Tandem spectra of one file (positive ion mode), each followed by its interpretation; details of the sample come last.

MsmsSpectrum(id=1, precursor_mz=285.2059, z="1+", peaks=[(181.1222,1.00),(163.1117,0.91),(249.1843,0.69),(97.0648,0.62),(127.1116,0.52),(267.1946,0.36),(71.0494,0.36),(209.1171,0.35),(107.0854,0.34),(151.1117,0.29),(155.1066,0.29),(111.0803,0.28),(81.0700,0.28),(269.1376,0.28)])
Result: Ion formula C16H29O4+; adduct and structure open. Eluted at 2.4 min.
Peak formulas, by exact mass: 71.0494 = C4H7O+; 81.0700 = C6H9+; 97.0648 = C6H9O+; 107.0854 = C8H11+; 111.0803 = C7H11O+; 127.1116 = C8H15O+; 151.1117 = C10H15O+; 155.1066 = C9H15O2+; 181.1222 = C11H17O2+; 249.1843 = C16H25O2+ loss of 2 H2O; 267.1946 = C16H27O3+ loss of H2O

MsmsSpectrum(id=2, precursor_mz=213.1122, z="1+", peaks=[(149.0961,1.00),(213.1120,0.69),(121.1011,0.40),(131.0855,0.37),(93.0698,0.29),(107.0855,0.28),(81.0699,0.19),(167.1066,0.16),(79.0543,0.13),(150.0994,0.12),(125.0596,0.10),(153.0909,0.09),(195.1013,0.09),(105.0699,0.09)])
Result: Likely formula C11H16O4 ([M+H]+, ion C11H17O4+). Eluted at 2.3 min.
Peak formulas, by exact mass: 79.0543 = C6H7+; 81.0699 = C6H9+; 93.0698 = C7H9+; 105.0699 = C8H9+; 107.0855 = C8H11+; 125.0596 = C7H9O2+ loss of C4H8O2; 131.0855 = C10H11+ loss of CH6O4; 153.0909 = C9H13O2+ loss of C2H4O2; 167.1066 = C10H15O2+ loss of CH2O2; 195.1013 = C11H15O3+ loss of H2O; 213.1120 = C11H17O4+ precursor

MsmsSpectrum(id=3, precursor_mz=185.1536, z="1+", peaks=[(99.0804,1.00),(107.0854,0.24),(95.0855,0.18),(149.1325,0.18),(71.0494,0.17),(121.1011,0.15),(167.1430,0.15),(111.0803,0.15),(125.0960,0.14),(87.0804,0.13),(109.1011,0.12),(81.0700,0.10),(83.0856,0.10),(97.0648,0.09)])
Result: Likely formula C11H20O2 ([M+H]+, ion C11H21O2+). Eluted at 2.3 min.
Peak formulas, by exact mass: 71.0494 = C4H7O+; 81.0700 = C6H9+; 83.0856 = C6H11+; 87.0804 = C5H11O+ loss of C6H10O; 95.0855 = C7H11+ loss of C4H10O2; 97.0648 = C6H9O+ loss of C5H12O; 99.0804 = C6H11O+ loss of C5H10O; 107.0854 = C8H11+ loss of C3H10O2; 109.1011 = C8H13+ loss of C3H8O2; 111.0803 = C7H11O+ loss of C4H10O; 149.1325 = C11H17+ loss of 2 H2O; 167.1430 = C11H19O+ loss of H2O

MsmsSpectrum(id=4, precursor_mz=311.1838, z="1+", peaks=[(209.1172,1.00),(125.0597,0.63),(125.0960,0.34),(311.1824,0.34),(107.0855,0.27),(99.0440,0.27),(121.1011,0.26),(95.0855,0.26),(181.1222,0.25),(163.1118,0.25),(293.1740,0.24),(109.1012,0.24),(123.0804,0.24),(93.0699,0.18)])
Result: Ion formula probably C17H27O5+. May be an in-source fragment. Eluted at 2.3 min.
Peak formulas, by exact mass: 93.0699 = C7H9+; 95.0855 = C7H11+; 99.0440 = C5H7O2+; 107.0855 = C8H11+; 109.1012 = C8H13+; 125.0597 = C7H9O2+; 163.1118 = C11H15O+; 181.1222 = C11H17O2+; 209.1172 = C12H17O3+; 293.1740 = C17H25O4+ loss of H2O; 311.1824 = C17H27O5+ precursor

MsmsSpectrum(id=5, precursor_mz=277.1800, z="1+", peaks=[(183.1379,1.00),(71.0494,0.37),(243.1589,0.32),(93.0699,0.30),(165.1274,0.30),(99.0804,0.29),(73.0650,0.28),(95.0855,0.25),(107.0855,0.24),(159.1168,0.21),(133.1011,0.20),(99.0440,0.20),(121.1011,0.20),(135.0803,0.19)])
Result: Ion formula C17H25O3+; adduct and structure open. Eluted at 2.3 min.
Peak formulas, by exact mass: 71.0494 = C4H7O+; 73.0650 = C4H9O+; 93.0699 = C7H9+; 95.0855 = C7H11+; 99.0440 = C5H7O2+; 99.0804 = C6H11O+; 107.0855 = C8H11+; 159.1168 = C12H15+; 165.1274 = C11H17O+; 183.1379 = C11H19O2+ loss of C6H6O

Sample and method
Species: Homo sapiens
MS platform: Q Exactive
Study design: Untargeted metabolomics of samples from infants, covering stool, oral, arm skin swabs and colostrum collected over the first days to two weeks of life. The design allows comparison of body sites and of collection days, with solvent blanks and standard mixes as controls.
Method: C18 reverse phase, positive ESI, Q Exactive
Material: oral cavity swab
Extract: ethanol-water (9:1)
Time: day 1
